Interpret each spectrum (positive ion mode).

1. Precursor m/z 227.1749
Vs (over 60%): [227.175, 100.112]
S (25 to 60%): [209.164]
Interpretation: Ion formula C12H23N2O2+; adduct and structure open. tR 4.0 min.
Peaks:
  100.112 C6H14N+
  209.164 C12H21N2O+
  227.175 C12H23N2O2+ (precursor)

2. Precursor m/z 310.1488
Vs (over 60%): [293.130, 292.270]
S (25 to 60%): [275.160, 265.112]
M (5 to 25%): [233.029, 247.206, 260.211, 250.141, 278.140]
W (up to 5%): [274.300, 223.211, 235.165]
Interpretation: Unknown. tR 4.0 min.

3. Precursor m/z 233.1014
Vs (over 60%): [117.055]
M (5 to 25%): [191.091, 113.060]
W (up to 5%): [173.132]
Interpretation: Ion formula C10H17O6+; adduct and structure open. tR 4.1 min.
Peaks:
  113.060 C6H9O2+
  117.055 C5H9O3+
  191.091 C8H15O5+

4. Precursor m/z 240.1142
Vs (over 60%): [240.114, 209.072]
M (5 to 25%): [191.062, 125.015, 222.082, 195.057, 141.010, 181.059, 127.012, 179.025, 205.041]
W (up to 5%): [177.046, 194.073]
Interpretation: Ion formula C13H19ClNO+; adduct and structure open. tR 5.4 min.
Peaks:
  125.015 C7H6Cl+
  141.010 C7H6ClO+
  177.046 C11H10Cl+
  191.062 C12H12Cl+
  194.073 C11H13ClN+
  195.057 C11H12ClO+
  209.072 C12H14ClO+
  240.114 C13H19ClNO+ (precursor)

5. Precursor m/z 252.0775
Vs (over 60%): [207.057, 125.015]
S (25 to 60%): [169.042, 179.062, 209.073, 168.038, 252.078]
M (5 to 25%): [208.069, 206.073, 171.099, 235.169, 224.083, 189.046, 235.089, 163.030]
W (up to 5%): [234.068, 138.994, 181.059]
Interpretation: C13H15ClNO2+; most likely C13H14ClNO2 as [M+H]+. No structure assigned. Class: Benzene and substituted derivatives. tR 6.0 min.
Ranked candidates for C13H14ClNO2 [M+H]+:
  N-[(1S)-1-(2-chlorophenyl)-2-oxocyclohexyl]formamide, O=CNC1(c2ccccc2Cl)CCCCC1=O (in silico): 0.20
  something else: 0.80
Peaks:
  125.015 C7H6Cl+
  138.994 C7H4ClO+
  163.030 C10H8Cl+
  169.042 C9H10ClO+
  179.062 C11H12Cl+
  189.046 C12H10Cl+
  206.073 C12H13ClN+
  207.057 C12H12ClO+
  209.073 C12H14ClO+
  224.083 C12H15ClNO+
  234.068 C13H13ClNO+
  252.078 C13H15ClNO2+ (precursor)

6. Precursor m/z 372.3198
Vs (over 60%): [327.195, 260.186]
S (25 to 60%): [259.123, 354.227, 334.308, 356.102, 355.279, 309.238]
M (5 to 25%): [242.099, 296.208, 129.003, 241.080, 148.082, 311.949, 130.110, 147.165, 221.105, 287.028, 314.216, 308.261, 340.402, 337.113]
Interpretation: Not annotated. tR 6.7 min.

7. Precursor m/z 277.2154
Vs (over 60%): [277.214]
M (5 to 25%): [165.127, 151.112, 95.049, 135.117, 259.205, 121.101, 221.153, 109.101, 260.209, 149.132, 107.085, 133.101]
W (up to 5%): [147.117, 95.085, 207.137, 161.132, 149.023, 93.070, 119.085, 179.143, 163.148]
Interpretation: Ion formula C18H29O2+; adduct and structure open. tR 7.1 min.
Peaks:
  93.070 C7H9+
  95.049 C6H7O+
  95.085 C7H11+
  107.085 C8H11+
  109.101 C8H13+
  119.085 C9H11+
  121.101 C9H13+
  133.101 C10H13+
  135.117 C10H15+
  147.117 C11H15+
  149.132 C11H17+
  151.112 C10H15O+
  161.132 C12H17+
  163.148 C12H19+
  165.127 C11H17O+
  179.143 C12H19O+
  207.137 C13H19O2+
  221.153 C14H21O2+
  259.205 C18H27O+
  277.214 C18H29O2+ (precursor)

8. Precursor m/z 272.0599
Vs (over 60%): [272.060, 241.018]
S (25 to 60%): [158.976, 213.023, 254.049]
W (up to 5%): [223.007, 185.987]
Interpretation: C13H16Cl2NO+; most likely C13H15Cl2NO as [M+H]+. No structure assigned. Class: Benzene and substituted derivatives. tR 9.3 min.
Ranked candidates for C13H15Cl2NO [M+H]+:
  CNC1(c2cccc(Cl)c2Cl)CCCCC1=O (in silico): 0.14
  CNC1(c2ccc(Cl)c(Cl)c2)CCCCC1=O (in silico): 0.06
  CNC1(c2ccc(Cl)cc2Cl)CCCCC1=O (in silico): 0.03
  something else: 0.77
Peaks:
  158.976 C7H5Cl2+
  185.987 C8H6Cl2N+
  213.023 C11H11Cl2+
  223.007 C12H9Cl2+
  241.018 C12H11Cl2O+
  254.049 C13H14Cl2N+
  272.060 C13H16Cl2NO+ (precursor)

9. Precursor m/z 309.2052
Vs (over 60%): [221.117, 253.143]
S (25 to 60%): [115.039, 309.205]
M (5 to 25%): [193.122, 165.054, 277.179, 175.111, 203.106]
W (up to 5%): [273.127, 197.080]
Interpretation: Ion formula C18H29O4+; adduct and structure open. tR 10.8 min.
Peaks:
  115.039 C5H7O3+
  165.054 C9H9O3+
  175.111 C12H15O+
  193.122 C12H17O2+
  197.080 C10H13O4+
  221.117 C13H17O3+
  253.143 C14H21O4+
  277.179 C17H25O3+
  309.205 C18H29O4+ (precursor)

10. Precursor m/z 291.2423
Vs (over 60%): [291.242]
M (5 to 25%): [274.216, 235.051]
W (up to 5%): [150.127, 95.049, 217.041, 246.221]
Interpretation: Ion formula C18H31N2O+; adduct and structure open. tR 10.8 min.
Peaks:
  95.049 C6H7O+
  150.127 C10H16N+
  246.221 C17H28N+
  274.216 C18H28NO+
  291.242 C18H31N2O+ (precursor)

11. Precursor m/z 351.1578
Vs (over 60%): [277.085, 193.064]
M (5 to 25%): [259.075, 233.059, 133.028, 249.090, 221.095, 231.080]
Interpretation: Level 4: C22H23O4+. tR 12.4 min.
Peaks:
  133.028 C8H5O2+
  193.064 C14H9O+
  221.095 C16H13O+
  231.080 C17H11O+
  233.059 C16H9O2+
  249.090 C17H13O2+
  277.085 C18H13O3+

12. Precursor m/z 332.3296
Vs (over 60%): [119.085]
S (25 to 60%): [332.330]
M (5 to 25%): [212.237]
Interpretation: Ion formula C23H42N+; adduct and structure open. Class: Benzene and substituted derivatives. tR 14.5 min.
Peaks:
  119.085 C9H11+
  212.237 C14H30N+
  332.330 C23H42N+ (precursor)

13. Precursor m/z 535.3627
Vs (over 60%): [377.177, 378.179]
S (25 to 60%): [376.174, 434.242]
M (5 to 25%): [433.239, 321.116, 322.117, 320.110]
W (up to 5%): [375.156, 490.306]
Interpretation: Unknown. tR 14.6 min.

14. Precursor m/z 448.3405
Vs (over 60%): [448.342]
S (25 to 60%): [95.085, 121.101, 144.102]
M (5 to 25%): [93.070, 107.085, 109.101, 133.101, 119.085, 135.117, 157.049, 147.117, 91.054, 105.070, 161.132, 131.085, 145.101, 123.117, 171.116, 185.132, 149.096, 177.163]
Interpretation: Ion formula C27H46NO4+; adduct and structure open. tR 14.7 min.
Peaks:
  91.054 C7H7+
  93.070 C7H9+
  95.085 C7H11+
  105.070 C8H9+
  107.085 C8H11+
  109.101 C8H13+
  119.085 C9H11+
  121.101 C9H13+
  123.117 C9H15+
  131.085 C10H11+
  133.101 C10H13+
  135.117 C10H15+
  144.102 C7H14NO2+
  145.101 C11H13+
  147.117 C11H15+
  149.096 C10H13O+
  157.049 C7H9O4+
  161.132 C12H17+
  171.116 C13H15+
  177.163 C13H21+
  185.132 C14H17+
  448.342 C27H46NO4+ (precursor)

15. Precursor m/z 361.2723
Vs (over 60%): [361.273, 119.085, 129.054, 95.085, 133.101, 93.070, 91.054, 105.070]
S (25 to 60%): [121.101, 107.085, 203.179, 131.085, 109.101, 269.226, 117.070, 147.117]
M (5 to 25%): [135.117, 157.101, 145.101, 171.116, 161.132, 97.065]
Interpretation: Ion formula C23H37O3+; adduct and structure open. tR 15.4 min.
Peaks:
  91.054 C7H7+
  93.070 C7H9+
  95.085 C7H11+
  97.065 C6H9O+
  105.070 C8H9+
  107.085 C8H11+
  109.101 C8H13+
  117.070 C9H9+
  119.085 C9H11+
  121.101 C9H13+
  129.054 C6H9O3+
  131.085 C10H11+
  133.101 C10H13+
  135.117 C10H15+
  145.101 C11H13+
  147.117 C11H15+
  157.101 C12H13+
  161.132 C12H17+
  171.116 C13H15+
  203.179 C15H23+
  269.226 C20H29+
  361.273 C23H37O3+ (precursor)

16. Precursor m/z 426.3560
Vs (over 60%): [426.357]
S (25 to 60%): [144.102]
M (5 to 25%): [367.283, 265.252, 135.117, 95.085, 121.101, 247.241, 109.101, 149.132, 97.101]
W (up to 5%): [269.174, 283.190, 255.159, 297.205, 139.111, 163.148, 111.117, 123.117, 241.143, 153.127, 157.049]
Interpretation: Ion formula C25H48NO4+; adduct and structure open. Class: Fatty Acyls. tR 18.1 min.
Peaks:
  95.085 C7H11+
  97.101 C7H13+
  109.101 C8H13+
  111.117 C8H15+
  121.101 C9H13+
  123.117 C9H15+
  135.117 C10H15+
  139.111 C9H15O+
  144.102 C7H14NO2+
  149.132 C11H17+
  153.127 C10H17O+
  157.049 C7H9O4+
  163.148 C12H19+
  241.143 C13H21O4+
  247.241 C18H31+
  255.159 C14H23O4+
  265.252 C18H33O+
  269.174 C15H25O4+
  283.190 C16H27O4+
  297.205 C17H29O4+
  367.283 C22H39O4+
  426.357 C25H48NO4+ (precursor)

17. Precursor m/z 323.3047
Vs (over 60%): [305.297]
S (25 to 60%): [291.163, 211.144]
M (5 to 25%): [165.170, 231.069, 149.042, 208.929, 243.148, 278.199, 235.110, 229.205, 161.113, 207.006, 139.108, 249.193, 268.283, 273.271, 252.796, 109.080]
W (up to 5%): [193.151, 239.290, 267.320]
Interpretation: No annotation. tR 18.4 min.

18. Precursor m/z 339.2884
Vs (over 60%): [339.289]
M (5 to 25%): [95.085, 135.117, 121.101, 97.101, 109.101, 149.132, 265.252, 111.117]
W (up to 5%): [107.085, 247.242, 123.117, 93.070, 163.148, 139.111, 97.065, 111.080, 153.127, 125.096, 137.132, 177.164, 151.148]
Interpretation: Ion formula C21H39O3+; adduct and structure open. May be an in-source fragment. tR 19.0 min.
Peaks:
  93.070 C7H9+
  95.085 C7H11+
  97.065 C6H9O+
  97.101 C7H13+
  107.085 C8H11+
  109.101 C8H13+
  111.080 C7H11O+
  111.117 C8H15+
  121.101 C9H13+
  123.117 C9H15+
  125.096 C8H13O+
  135.117 C10H15+
  137.132 C10H17+
  139.111 C9H15O+
  149.132 C11H17+
  151.148 C11H19+
  153.127 C10H17O+
  163.148 C12H19+
  177.164 C13H21+
  247.242 C18H31+
  265.252 C18H33O+
  339.289 C21H39O3+ (precursor)

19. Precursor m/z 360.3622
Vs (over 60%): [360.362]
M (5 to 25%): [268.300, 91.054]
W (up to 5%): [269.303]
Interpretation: [M]+ of C25H46N: Cetalkonium, CCCCCCCCCCCCCCCC[N+](C)(C)Cc1ccccc1, or an isomer much like it. Class: Benzene and substituted derivatives. tR 20.3 min.
Ranked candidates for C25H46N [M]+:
  Cetalkonium, CCCCCCCCCCCCCCCC[N+](C)(C)Cc1ccccc1: 0.48
  something else: 0.52
Peaks:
  91.054 C7H7+
  268.300 C18H38N+
  360.362 C25H46N+ (precursor)

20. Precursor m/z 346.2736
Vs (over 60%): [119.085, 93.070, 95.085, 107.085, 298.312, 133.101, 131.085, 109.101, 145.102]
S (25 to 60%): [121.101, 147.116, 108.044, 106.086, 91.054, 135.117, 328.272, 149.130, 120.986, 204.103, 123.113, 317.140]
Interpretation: Ion formula C22H36NO2+; adduct and structure open. tR 20.5 min.
Peaks:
  91.054 C7H7+
  93.070 C7H9+
  95.085 C7H11+
  106.086 C4H12NO2+
  107.085 C8H11+
  108.044 C6H6NO+
  109.101 C8H13+
  119.085 C9H11+
  121.101 C9H13+
  131.085 C10H11+
  133.101 C10H13+
  135.117 C10H15+
  145.102 C11H13+
  147.116 C11H15+

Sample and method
Species: Mus musculus
Acquired on: LTQ Orbitrap Velos
Treatment: mock (PBS)
Extract: MPLEx chloroform/methanol, lipid phase
Material: brain cortex
Method: LC-MS/MS lipidomics, positive mode, C18 150 mm
Strain: C57BL/6J
Time: 1 days
Data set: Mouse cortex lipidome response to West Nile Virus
